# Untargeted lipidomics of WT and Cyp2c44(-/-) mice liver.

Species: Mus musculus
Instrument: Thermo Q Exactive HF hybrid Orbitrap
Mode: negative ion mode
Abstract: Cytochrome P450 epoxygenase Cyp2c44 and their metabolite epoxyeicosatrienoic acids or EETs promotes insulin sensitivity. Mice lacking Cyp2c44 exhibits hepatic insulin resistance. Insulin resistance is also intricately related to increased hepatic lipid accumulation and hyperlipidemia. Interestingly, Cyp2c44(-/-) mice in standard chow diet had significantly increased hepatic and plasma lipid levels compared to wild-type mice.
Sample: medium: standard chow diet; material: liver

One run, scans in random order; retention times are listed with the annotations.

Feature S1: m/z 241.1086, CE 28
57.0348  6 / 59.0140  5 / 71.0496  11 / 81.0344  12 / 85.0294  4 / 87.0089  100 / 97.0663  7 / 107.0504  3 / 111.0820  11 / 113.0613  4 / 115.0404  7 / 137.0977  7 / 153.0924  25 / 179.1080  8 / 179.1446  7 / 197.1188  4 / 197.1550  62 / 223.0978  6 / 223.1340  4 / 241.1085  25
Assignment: The ion is C12H17O5-. It comes off at 1.7 min.
Assigned peaks: 241.1085 C12H17O5- precursor; 223.0978 C12H15O4-; 179.1080 C11H15O2-; 153.0924 C9H13O2-; 137.0977 C9H13O-; 115.0404 C5H7O3-; 111.0820 C7H11O-; 97.0663 C6H9O-; 87.0089 C3H3O3-; 85.0294 C4H5O2-; 81.0344 C5H5O-; 71.0496 C4H7O-; 59.0140 C2H3O2-; 57.0348 C3H5O-

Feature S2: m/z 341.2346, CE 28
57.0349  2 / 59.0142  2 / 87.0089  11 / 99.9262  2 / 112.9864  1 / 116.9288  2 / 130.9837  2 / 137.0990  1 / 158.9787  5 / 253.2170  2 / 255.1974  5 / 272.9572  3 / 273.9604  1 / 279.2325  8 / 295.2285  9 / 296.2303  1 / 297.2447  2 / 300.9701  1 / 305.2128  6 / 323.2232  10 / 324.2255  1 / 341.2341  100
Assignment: Best ion formula, uncertain: C19H33O5-. It comes off at 2.5 min.
Assigned peaks: 341.2341 C19H33O5- precursor; 323.2232 C19H31O4-; 305.2128 C19H29O3-; 297.2447 C18H33O3-; 295.2285 C18H31O3-; 279.2325 C18H31O2-; 255.1974 C15H27O3-; 253.2170 C16H29O2-; 87.0089 C3H3O3-; 59.0142 C2H3O2-; 57.0349 C3H5O-

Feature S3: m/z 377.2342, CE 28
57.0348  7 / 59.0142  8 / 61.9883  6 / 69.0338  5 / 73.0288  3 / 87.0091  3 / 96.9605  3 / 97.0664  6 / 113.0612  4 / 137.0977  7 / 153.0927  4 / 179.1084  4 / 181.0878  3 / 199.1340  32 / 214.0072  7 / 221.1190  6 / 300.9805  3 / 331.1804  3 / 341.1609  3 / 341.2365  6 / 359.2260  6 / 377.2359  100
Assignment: The ion is C22H33O5-. It comes off at 2.0 min.
Assigned peaks: 377.2359 C22H33O5- precursor; 221.1190 C13H17O3-; 199.1340 C11H19O3-; 181.0878 C10H13O3-; 179.1084 C11H15O2-; 153.0927 C9H13O2-; 137.0977 C9H13O-; 113.0612 C6H9O2-; 97.0664 C6H9O-; 87.0091 C3H3O3-; 73.0288 C3H5O2-; 69.0338 C4H5O-; 59.0142 C2H3O2-; 57.0348 C3H5O-

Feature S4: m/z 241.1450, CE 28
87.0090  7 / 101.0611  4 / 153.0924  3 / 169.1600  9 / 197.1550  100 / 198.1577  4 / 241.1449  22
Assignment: Ion C13H21O4-, likely [M-H]- of C13H22O4; structure open. It comes off at 1.9 min.
Assigned peaks: 241.1449 C13H21O4- precursor; 197.1550 C12H21O2-; 169.1600 C11H21O-; 101.0611 C5H9O2-; 87.0090 C3H3O3-

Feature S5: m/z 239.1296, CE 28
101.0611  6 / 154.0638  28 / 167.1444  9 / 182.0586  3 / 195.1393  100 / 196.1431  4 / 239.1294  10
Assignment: The ion is C13H19O4-. It comes off at 2.4 min.
Assigned peaks: 239.1294 C13H19O4- precursor; 195.1393 C12H19O2-; 167.1444 C11H19O-; 154.0638 C8H10O3-•; 101.0611 C5H9O2-

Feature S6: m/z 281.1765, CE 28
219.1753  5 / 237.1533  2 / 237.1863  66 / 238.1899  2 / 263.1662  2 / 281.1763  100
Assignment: Ion C16H25O4-, likely [M-H]- of C16H26O4; structure open. It comes off at 2.0 min.
Assigned peaks: 281.1763 C16H25O4- precursor; 237.1863 C15H25O2-; 219.1753 C15H23O-

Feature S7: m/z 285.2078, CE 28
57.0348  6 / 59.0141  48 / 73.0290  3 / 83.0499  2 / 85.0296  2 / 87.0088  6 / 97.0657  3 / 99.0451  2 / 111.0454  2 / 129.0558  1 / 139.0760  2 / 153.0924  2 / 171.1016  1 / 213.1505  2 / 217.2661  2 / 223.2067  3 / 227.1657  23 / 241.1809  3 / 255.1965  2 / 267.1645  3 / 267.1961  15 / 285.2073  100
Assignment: The ion is C16H29O4-. It comes off at 2.0 min.
Assigned peaks: 285.2073 C16H29O4- precursor; 267.1961 C16H27O3-; 241.1809 C14H25O3-; 227.1657 C13H23O3-; 223.2067 C15H27O-; 213.1505 C12H21O3-; 111.0454 C6H7O2-; 97.0657 C6H9O-; 87.0088 C3H3O3-; 83.0499 C5H7O-; 73.0290 C3H5O2-; 59.0141 C2H3O2-; 57.0348 C3H5O-

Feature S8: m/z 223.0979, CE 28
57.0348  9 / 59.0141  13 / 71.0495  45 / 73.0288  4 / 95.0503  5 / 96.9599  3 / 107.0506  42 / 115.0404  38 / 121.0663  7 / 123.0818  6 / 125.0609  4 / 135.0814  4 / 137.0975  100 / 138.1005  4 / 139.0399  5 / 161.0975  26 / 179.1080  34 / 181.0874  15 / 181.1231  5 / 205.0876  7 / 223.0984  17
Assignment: Ion C12H15O4-, likely [M-H]- of C12H16O4; structure open. It comes off at 1.7 min.
Assigned peaks: 223.0984 C12H15O4- precursor; 205.0876 C12H13O3-; 181.0874 C10H13O3-; 179.1080 C11H15O2-; 161.0975 C11H13O-; 139.0399 C7H7O3-; 137.0975 C9H13O-; 123.0818 C8H11O-; 121.0663 C8H9O-; 115.0404 C5H7O3-; 107.0506 C7H7O-; 95.0503 C6H7O-; 73.0288 C3H5O2-; 71.0495 C4H7O-; 59.0141 C2H3O2-; 57.0348 C3H5O-

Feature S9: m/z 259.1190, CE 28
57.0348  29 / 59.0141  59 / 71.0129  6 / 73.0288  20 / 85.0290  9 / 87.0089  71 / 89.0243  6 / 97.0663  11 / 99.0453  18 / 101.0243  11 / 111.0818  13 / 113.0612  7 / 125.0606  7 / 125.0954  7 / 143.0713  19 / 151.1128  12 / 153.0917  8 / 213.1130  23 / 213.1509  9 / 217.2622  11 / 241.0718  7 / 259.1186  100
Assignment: The ion is C12H19O6-. It comes off at 1.8 min.
Assigned peaks: 259.1186 C12H19O6- precursor; 213.1130 C11H17O4-; 153.0917 C9H13O2-; 151.1128 C10H15O-; 143.0713 C7H11O3-; 125.0606 C7H9O2-; 113.0612 C6H9O2-; 111.0818 C7H11O-; 101.0243 C4H5O3-; 99.0453 C5H7O2-; 97.0663 C6H9O-; 89.0243 C3H5O3-; 87.0089 C3H3O3-; 85.0290 C4H5O2-; 73.0288 C3H5O2-; 59.0141 C2H3O2-; 57.0348 C3H5O-

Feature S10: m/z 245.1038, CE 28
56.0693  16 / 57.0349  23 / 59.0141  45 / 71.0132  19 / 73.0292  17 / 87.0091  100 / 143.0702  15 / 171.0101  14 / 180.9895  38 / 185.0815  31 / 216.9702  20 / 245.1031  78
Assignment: The ion is C11H17O6-. It comes off at 2.2 min.
Assigned peaks: 245.1031 C11H17O6- precursor; 185.0815 C9H13O4-; 87.0091 C3H3O3-; 73.0292 C3H5O2-; 71.0132 C3H3O2-; 59.0141 C2H3O2-; 57.0349 C3H5O-

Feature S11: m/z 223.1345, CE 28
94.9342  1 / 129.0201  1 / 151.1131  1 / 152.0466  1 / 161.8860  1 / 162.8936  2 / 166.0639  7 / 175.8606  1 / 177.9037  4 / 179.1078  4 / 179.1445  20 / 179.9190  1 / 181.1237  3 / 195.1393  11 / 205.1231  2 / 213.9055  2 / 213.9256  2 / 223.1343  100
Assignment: The ion is C13H19O3-. It comes off at 2.1 min.
Assigned peaks: 223.1343 C13H19O3- precursor; 205.1231 C13H17O2-; 195.1393 C12H19O2-; 181.1237 C11H17O2-; 179.1445 C12H19O-; 179.1078 C11H15O2-; 166.0639 C9H10O3-•; 151.1131 C10H15O-

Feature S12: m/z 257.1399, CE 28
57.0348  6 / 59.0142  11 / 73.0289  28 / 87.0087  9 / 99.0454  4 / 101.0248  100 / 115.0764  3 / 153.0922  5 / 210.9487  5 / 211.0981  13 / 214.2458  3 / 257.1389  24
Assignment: The ion is C13H21O5-. It comes off at 1.8 min.
Assigned peaks: 257.1389 C13H21O5- precursor; 211.0981 C11H15O4-; 153.0922 C9H13O2-; 101.0248 C4H5O3-; 87.0087 C3H3O3-; 73.0289 C3H5O2-; 59.0142 C2H3O2-; 57.0348 C3H5O-

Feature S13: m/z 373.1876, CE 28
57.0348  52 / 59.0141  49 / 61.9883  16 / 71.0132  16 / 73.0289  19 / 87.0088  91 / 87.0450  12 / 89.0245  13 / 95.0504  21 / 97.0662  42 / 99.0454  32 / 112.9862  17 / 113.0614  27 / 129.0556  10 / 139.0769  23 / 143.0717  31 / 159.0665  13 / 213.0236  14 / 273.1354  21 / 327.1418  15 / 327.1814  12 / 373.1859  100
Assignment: Best ion formula, uncertain: C18H29O8-. Another ion of the same compound would help confirm this. It comes off at 1.7 min.
Assigned peaks: 373.1859 C18H29O8- precursor; 327.1814 C17H27O6-; 273.1354 C13H21O6-; 159.0665 C7H11O4-; 143.0717 C7H11O3-; 139.0769 C8H11O2-; 129.0556 C6H9O3-; 113.0614 C6H9O2-; 99.0454 C5H7O2-; 97.0662 C6H9O-; 95.0504 C6H7O-; 89.0245 C3H5O3-; 87.0450 C4H7O2-; 87.0088 C3H3O3-; 73.0289 C3H5O2-; 71.0132 C3H3O2-; 59.0141 C2H3O2-; 57.0348 C3H5O-

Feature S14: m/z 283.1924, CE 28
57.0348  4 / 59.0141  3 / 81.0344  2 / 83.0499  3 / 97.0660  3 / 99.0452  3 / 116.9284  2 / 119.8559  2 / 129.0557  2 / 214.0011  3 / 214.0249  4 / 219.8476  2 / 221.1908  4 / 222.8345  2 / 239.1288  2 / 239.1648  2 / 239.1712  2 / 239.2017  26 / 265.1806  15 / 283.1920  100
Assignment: The ion is C16H27O4-. It comes off at 2.2 min.
Assigned peaks: 283.1920 C16H27O4- precursor; 265.1806 C16H25O3-; 239.2017 C15H27O2-; 239.1648 C14H23O3-; 239.1288 C13H19O4-; 221.1908 C15H25O-; 129.0557 C6H9O3-; 99.0452 C5H7O2-; 97.0660 C6H9O-; 83.0499 C5H7O-; 81.0344 C5H5O-; 59.0141 C2H3O2-; 57.0348 C3H5O-

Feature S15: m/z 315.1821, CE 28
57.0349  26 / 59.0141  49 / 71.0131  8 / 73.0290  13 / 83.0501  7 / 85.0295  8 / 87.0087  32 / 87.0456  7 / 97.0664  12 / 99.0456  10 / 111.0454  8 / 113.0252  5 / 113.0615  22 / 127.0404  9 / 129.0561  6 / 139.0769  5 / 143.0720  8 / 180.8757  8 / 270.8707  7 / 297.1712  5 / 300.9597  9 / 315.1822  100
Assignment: The ion is C16H27O6-. It comes off at 1.7 min.
Assigned peaks: 315.1822 C16H27O6- precursor; 297.1712 C16H25O5-; 143.0720 C7H11O3-; 139.0769 C8H11O2-; 129.0561 C6H9O3-; 127.0404 C6H7O3-; 113.0615 C6H9O2-; 113.0252 C5H5O3-; 111.0454 C6H7O2-; 99.0456 C5H7O2-; 97.0664 C6H9O-; 87.0456 C4H7O2-; 87.0087 C3H3O3-; 85.0295 C4H5O2-; 83.0501 C5H7O-; 73.0290 C3H5O2-; 71.0131 C3H3O2-; 59.0141 C2H3O2-; 57.0349 C3H5O-

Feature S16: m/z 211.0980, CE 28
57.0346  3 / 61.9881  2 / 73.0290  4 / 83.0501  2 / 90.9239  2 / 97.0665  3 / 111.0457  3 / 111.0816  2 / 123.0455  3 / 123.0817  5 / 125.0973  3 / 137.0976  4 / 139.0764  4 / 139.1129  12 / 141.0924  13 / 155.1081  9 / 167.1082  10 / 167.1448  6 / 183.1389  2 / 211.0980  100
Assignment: The ion is C11H15O4-. It comes off at 1.8 min.
Assigned peaks: 211.0980 C11H15O4- precursor; 167.1082 C10H15O2-; 155.1081 C9H15O2-; 141.0924 C8H13O2-; 139.1129 C9H15O-; 139.0764 C8H11O2-; 137.0976 C9H13O-; 125.0973 C8H13O-; 123.0817 C8H11O-; 123.0455 C7H7O2-; 111.0816 C7H11O-; 111.0457 C6H7O2-; 97.0665 C6H9O-; 83.0501 C5H7O-; 73.0290 C3H5O2-; 57.0346 C3H5O-

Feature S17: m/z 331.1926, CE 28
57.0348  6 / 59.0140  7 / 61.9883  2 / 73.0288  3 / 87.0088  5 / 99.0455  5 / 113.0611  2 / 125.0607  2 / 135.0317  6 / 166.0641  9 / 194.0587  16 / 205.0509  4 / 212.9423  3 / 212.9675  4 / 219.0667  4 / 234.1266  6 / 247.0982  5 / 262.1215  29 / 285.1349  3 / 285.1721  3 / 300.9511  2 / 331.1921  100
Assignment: Ion C20H27O4-, likely [M-H]- of C20H28O4; structure open. It comes off at 1.8 min.
Chance of each structure for C20H28O4 [M-H]-: CCC(C)C(=O)C1=C(O)C(=O)C(CC=C(C)C)(CC=C(C)C)C1=O: 7%; CC(C)=CCC1(CC=C(C)C)C(=O)C(=O)C(C(=O)CC(C)C)C1=O: 6%; something else: 87%
Assigned peaks: 331.1921 C20H27O4- precursor; 262.1215 C15H18O4-•; 247.0982 C14H15O4-; 234.1266 C14H18O3-•; 219.0667 C12H11O4-; 205.0509 C11H9O4-; 194.0587 C10H10O4-•; 166.0641 C9H10O3-•; 125.0607 C7H9O2-; 113.0611 C6H9O2-; 99.0455 C5H7O2-; 87.0088 C3H3O3-; 73.0288 C3H5O2-; 59.0140 C2H3O2-; 57.0348 C3H5O-

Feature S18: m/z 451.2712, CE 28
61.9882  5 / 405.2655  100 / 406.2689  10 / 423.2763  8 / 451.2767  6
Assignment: The ion is C25H39O7-. It comes off at 1.9 min.
Assigned peaks: 423.2763 C24H39O6-; 405.2655 C24H37O5-

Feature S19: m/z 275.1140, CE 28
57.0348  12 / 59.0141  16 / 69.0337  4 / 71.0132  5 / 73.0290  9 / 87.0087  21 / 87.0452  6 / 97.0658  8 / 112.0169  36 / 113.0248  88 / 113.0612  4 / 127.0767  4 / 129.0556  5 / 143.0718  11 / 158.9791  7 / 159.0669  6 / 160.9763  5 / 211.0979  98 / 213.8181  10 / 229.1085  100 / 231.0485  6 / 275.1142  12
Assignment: The ion is C12H19O7-. It comes off at 1.6 min.
Assigned peaks: 275.1142 C12H19O7- precursor; 229.1085 C11H17O5-; 211.0979 C11H15O4-; 159.0669 C7H11O4-; 143.0718 C7H11O3-; 129.0556 C6H9O3-; 127.0767 C7H11O2-; 113.0612 C6H9O2-; 113.0248 C5H5O3-; 112.0169 C5H4O3-•; 97.0658 C6H9O-; 87.0452 C4H7O2-; 87.0087 C3H3O3-; 73.0290 C3H5O2-; 71.0132 C3H3O2-; 69.0337 C4H5O-; 59.0141 C2H3O2-; 57.0348 C3H5O-

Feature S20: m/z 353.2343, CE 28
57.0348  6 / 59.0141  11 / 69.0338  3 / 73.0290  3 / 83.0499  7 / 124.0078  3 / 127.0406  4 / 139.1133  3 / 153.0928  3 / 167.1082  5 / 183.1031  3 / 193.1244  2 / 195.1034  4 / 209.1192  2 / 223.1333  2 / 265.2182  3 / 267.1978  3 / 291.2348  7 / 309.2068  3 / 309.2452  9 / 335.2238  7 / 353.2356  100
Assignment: The ion is C20H33O5-. It comes off at 2.0 min.
Assigned peaks: 353.2356 C20H33O5- precursor; 335.2238 C20H31O4-; 309.2452 C19H33O3-; 309.2068 C18H29O4-; 267.1978 C16H27O3-; 265.2182 C17H29O2-; 209.1192 C12H17O3-; 195.1034 C11H15O3-; 193.1244 C12H17O2-; 183.1031 C10H15O3-; 167.1082 C10H15O2-; 153.0928 C9H13O2-; 139.1133 C9H15O-; 127.0406 C6H7O3-; 83.0499 C5H7O-; 73.0290 C3H5O2-; 69.0338 C4H5O-; 59.0141 C2H3O2-; 57.0348 C3H5O-

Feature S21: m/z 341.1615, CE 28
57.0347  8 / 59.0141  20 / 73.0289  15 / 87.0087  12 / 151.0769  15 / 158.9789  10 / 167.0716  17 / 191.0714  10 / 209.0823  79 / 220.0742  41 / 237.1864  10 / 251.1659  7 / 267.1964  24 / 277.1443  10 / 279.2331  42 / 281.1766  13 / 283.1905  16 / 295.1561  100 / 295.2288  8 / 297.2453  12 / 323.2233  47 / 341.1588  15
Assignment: The ion is C17H25O7-. It comes off at 2.0 min.
Assigned peaks: 341.1588 C17H25O7- precursor; 295.1561 C16H23O5-; 277.1443 C16H21O4-; 251.1659 C15H23O3-; 220.0742 C12H12O4-•; 209.0823 C11H13O4-; 191.0714 C11H11O3-; 167.0716 C9H11O3-; 151.0769 C9H11O2-; 87.0087 C3H3O3-; 73.0289 C3H5O2-; 59.0141 C2H3O2-; 57.0347 C3H5O-

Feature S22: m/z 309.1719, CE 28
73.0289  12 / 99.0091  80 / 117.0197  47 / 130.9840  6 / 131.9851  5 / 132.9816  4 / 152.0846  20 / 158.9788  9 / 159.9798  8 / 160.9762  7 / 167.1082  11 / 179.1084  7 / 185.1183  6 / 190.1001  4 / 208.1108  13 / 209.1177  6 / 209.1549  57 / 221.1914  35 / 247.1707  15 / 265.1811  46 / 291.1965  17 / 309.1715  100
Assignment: Ion C17H25O5-, likely [M-H]- of C17H26O5; structure open. It comes off at 2.0 min.
Assigned peaks: 309.1715 C17H25O5- precursor; 265.1811 C16H25O3-; 247.1707 C16H23O2-; 221.1914 C15H25O-; 209.1549 C13H21O2-; 209.1177 C12H17O3-; 208.1108 C12H16O3-•; 185.1183 C10H17O3-; 179.1084 C11H15O2-; 167.1082 C10H15O2-; 152.0846 C9H12O2-•; 117.0197 C4H5O4-; 99.0091 C4H3O3-; 73.0289 C3H5O2-

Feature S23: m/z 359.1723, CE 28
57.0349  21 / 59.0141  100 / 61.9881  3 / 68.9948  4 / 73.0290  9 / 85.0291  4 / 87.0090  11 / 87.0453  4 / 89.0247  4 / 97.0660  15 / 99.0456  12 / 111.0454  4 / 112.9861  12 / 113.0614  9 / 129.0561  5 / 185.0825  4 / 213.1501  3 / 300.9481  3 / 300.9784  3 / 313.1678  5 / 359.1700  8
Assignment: The ion is C17H27O8-. It comes off at 1.8 min.
Assigned peaks: 359.1700 C17H27O8- precursor; 185.0825 C9H13O4-; 129.0561 C6H9O3-; 113.0614 C6H9O2-; 111.0454 C6H7O2-; 99.0456 C5H7O2-; 97.0660 C6H9O-; 87.0090 C3H3O3-; 73.0290 C3H5O2-; 59.0141 C2H3O2-; 57.0349 C3H5O-

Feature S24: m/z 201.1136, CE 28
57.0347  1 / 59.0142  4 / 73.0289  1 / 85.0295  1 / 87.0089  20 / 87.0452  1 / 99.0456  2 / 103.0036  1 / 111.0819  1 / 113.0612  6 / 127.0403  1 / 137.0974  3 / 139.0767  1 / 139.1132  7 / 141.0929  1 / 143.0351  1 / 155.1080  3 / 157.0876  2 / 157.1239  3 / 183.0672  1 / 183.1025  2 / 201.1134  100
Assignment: The ion is C10H17O4-. It comes off at 1.6 min.
Assigned peaks: 201.1134 C10H17O4- precursor; 183.1025 C10H15O3-; 157.1239 C9H17O2-; 157.0876 C8H13O3-; 155.1080 C9H15O2-; 143.0351 C6H7O4-; 141.0929 C8H13O2-; 139.1132 C9H15O-; 139.0767 C8H11O2-; 137.0974 C9H13O-; 127.0403 C6H7O3-; 113.0612 C6H9O2-; 111.0819 C7H11O-; 103.0036 C3H3O4-; 99.0456 C5H7O2-; 87.0089 C3H3O3-; 85.0295 C4H5O2-; 73.0289 C3H5O2-; 59.0142 C2H3O2-; 57.0347 C3H5O-
